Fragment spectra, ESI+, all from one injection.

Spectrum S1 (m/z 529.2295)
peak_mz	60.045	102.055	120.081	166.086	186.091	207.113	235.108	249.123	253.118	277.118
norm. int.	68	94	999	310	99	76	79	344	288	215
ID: Ion C26H33N4O8+, likely [M+H]+ of C26H32N4O8; structure open. Likely class: Polypeptides. Observed at 170 s.
Chance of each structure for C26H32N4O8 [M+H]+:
NC(Cc1ccccc1)C(=O)NC(CCC(=O)O)C(=O)NC(CO)C(=O)NC(Cc1ccccc1)C(=O)O (in silico) 22%
not listed 78%
Annotated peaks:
m/z 60.045 C2H6NO+
m/z 102.055 C4H8NO2+
m/z 120.081 C8H10N+
m/z 166.086 C9H12NO2+
m/z 186.091 C12H12NO+
m/z 207.113 C11H15N2O2+
m/z 235.108 C12H15N2O3+
m/z 249.123 C13H17N2O3+
m/z 253.118 C12H17N2O4+
m/z 277.118 C14H17N2O4+

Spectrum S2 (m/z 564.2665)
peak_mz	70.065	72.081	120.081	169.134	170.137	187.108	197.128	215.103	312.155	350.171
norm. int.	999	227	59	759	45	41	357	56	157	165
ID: Ion C26H38N5O9+, likely [M+H]+ of C26H37N5O9; structure open. Likely class: Polypeptides. Observed at 172 s.
Annotated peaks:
m/z 70.065 C4H8N+
m/z 72.081 C4H10N+
m/z 120.081 C8H10N+
m/z 169.134 C9H17N2O+
m/z 187.108 C8H15N2O3+
m/z 197.128 C10H17N2O2+
m/z 215.103 C9H15N2O4+
m/z 312.155 C14H22N3O5+
m/z 350.171 C17H24N3O5+

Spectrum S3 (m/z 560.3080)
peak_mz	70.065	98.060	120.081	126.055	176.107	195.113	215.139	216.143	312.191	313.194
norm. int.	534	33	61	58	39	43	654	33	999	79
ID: Ion C28H42N5O7+, likely [M+H]+ of C28H41N5O7; structure open. Likely class: Polypeptides. Observed at 173 s.
Chance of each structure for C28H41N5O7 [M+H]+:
CC(C)C(NC(=O)C1CCCN1C(=O)C1CCCN1C(=O)C(NC(=O)C(N)Cc1ccccc1)C(C)O)C(=O)O (in silico) 22%
not listed 78%
Annotated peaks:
m/z 70.065 C4H8N+
m/z 120.081 C8H10N+
m/z 126.055 C6H8NO2+
m/z 195.113 C10H15N2O2+
m/z 215.139 C10H19N2O3+
m/z 312.191 C15H26N3O4+

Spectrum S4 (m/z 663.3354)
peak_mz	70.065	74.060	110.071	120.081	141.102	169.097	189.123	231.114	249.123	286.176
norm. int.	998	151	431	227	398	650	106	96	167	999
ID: Ion C31H47N6O10+, likely [M+H]+ of C31H46N6O10; structure open. Likely class: Polypeptides. Observed at 173 s.
Chance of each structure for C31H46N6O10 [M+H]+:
CC(NC(=O)C1CCCN1C(=O)C(NC(=O)C(Cc1ccccc1)NC(=O)C(N)CCC(=O)O)C(C)O)C(=O)NC(C(=O)O)C(C)C (in silico) 18%
not listed 82%
Annotated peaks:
m/z 70.065 C4H8N+
m/z 74.060 C3H8NO+
m/z 110.071 C5H8N3+
m/z 120.081 C8H10N+
m/z 141.102 C7H13N2O+
m/z 169.097 C8H13N2O2+
m/z 189.123 C8H17N2O3+
m/z 231.114 C13H15N2O2+
m/z 249.123 C13H17N2O3+
m/z 286.176 C13H24N3O4+

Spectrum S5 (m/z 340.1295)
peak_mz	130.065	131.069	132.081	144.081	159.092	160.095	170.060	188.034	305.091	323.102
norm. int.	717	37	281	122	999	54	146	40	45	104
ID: Ion C18H18N3O4+, likely [M+H]+ of C18H17N3O4; structure open. Likely class: Carboxylic acids and derivatives. Observed at 175 s.
Chance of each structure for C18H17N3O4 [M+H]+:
NC(Cc1c[nH]c2ccccc12)C(=O)Nc1ccc(O)c(C(=O)O)c1 (in silico) 22%
not listed 78%
Annotated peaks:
m/z 130.065 C9H8N+
m/z 132.081 C9H10N+
m/z 144.081 C10H10N+
m/z 159.092 C10H11N2+
m/z 170.060 C11H8NO+
m/z 305.091 C18H13N2O3+
m/z 323.102 C18H15N2O4+

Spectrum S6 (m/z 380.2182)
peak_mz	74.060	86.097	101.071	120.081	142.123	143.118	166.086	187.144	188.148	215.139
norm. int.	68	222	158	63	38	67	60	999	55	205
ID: Ion C19H30N3O5+, likely [M+H]+ of C19H29N3O5; structure open. Likely class: Polypeptides. Observed at 176 s.
Chance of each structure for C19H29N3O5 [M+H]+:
Thr-Ile-Phe, CCC(C)C(NC(=O)C(N)C(C)O)C(=O)NC(Cc1ccccc1)C(=O)O 44%
Thr-Leu-Phe, CC(C)CC(NC(=O)C(N)C(C)O)C(=O)NC(Cc1ccccc1)C(=O)O 7%
not listed 49%
Annotated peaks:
m/z 74.060 C3H8NO+
m/z 86.097 C5H12N+
m/z 101.071 C4H9N2O+
m/z 120.081 C8H10N+
m/z 143.118 C7H15N2O+
m/z 166.086 C9H12NO2+
m/z 187.144 C9H19N2O2+
m/z 215.139 C10H19N2O3+

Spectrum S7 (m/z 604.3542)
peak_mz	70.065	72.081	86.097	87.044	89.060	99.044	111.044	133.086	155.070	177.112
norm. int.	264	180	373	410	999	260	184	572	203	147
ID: Composition C26H54NO14+; not identified further. Observed at 177 s.
Annotated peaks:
m/z 87.044 C4H7O2+
m/z 89.060 C4H9O2+
m/z 99.044 C5H7O2+
m/z 111.044 C6H7O2+
m/z 133.086 C6H13O3+
m/z 155.070 C8H11O3+
m/z 177.112 C8H17O4+

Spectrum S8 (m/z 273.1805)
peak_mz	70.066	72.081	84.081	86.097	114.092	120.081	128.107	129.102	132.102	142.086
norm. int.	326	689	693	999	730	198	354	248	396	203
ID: Ion C13H25N2O4+, likely [M+H]+ of C13H24N2O4; structure open. Likely class: Carboxylic acids and derivatives. Observed at 179 s.
Annotated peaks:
m/z 70.066 C4H8N+
m/z 72.081 C4H10N+
m/z 84.081 C5H10N+
m/z 86.097 C5H12N+
m/z 114.092 C6H12NO+
m/z 120.081 C8H10N+
m/z 128.107 C7H14NO+
m/z 129.102 C6H13N2O+
m/z 132.102 C6H14NO2+
m/z 142.086 C7H12NO2+

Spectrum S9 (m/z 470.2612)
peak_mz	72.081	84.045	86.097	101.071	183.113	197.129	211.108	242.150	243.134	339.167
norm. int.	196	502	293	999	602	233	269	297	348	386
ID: Ion C21H36N5O7+, likely [M+H]+ of C21H35N5O7; structure open. Likely class: Polypeptides. Observed at 179 s.
Annotated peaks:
m/z 72.081 C4H10N+
m/z 84.045 C4H6NO+
m/z 86.097 C5H12N+
m/z 101.071 C4H9N2O+
m/z 183.113 C9H15N2O2+
m/z 197.129 C10H17N2O2+
m/z 211.108 C10H15N2O3+
m/z 242.150 C11H20N3O3+
m/z 243.134 C11H19N2O4+
m/z 339.167 C15H23N4O5+

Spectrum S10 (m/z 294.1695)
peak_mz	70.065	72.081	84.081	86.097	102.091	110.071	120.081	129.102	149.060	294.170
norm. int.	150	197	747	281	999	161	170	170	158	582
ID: Composition C16H24NO4+; not identified further. Observed at 179 s.
Annotated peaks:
m/z 70.065 C4H8N+
m/z 72.081 C4H10N+
m/z 84.081 C5H10N+
m/z 86.097 C5H12N+
m/z 102.091 C5H12NO+
m/z 120.081 C8H10N+
m/z 149.060 C9H9O2+
m/z 294.170 precursor

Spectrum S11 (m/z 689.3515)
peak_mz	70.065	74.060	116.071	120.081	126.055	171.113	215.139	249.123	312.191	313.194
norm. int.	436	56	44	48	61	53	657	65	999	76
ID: Ion C33H49N6O10+, likely [M+H]+ of C33H48N6O10; structure open. Likely class: Polypeptides. Observed at 180 s.
Chance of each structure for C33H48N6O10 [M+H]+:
CC(C)C(NC(=O)C1CCCN1C(=O)C1CCCN1C(=O)C(NC(=O)C(Cc1ccccc1)NC(=O)C(N)CCC(=O)O)C(C)O)C(=O)O (in silico) 21%
not listed 79%
Annotated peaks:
m/z 70.065 C4H8N+
m/z 74.060 C3H8NO+
m/z 116.071 C5H10NO2+
m/z 120.081 C8H10N+
m/z 126.055 C6H8NO2+
m/z 171.113 C8H15N2O2+
m/z 215.139 C10H19N2O3+
m/z 249.123 C13H17N2O3+
m/z 312.191 C15H26N3O4+

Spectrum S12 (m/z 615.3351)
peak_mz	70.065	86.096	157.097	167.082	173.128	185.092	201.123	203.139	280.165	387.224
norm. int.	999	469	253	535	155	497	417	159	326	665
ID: Ion C27H47N6O10+, likely [M+H]+ of C27H46N6O10; structure open. Likely class: Polypeptides. Observed at 180 s.
Annotated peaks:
m/z 70.065 C4H8N+
m/z 86.096 C5H12N+
m/z 157.097 C7H13N2O2+
m/z 167.082 C8H11N2O2+
m/z 173.128 C8H17N2O2+
m/z 185.092 C8H13N2O3+
m/z 201.123 C9H17N2O3+
m/z 203.139 C9H19N2O3+
m/z 280.165 C14H22N3O3+

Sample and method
Species: Homo sapiens
Acquired on: Q Exactive
Preparation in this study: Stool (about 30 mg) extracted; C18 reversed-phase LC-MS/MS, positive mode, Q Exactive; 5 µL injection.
This injection: clinical group: inflammatory bowel disease; method: C18 reversed-phase, positive mode, Q Exactive; material: feces
Project: SEED - Hyperbaric
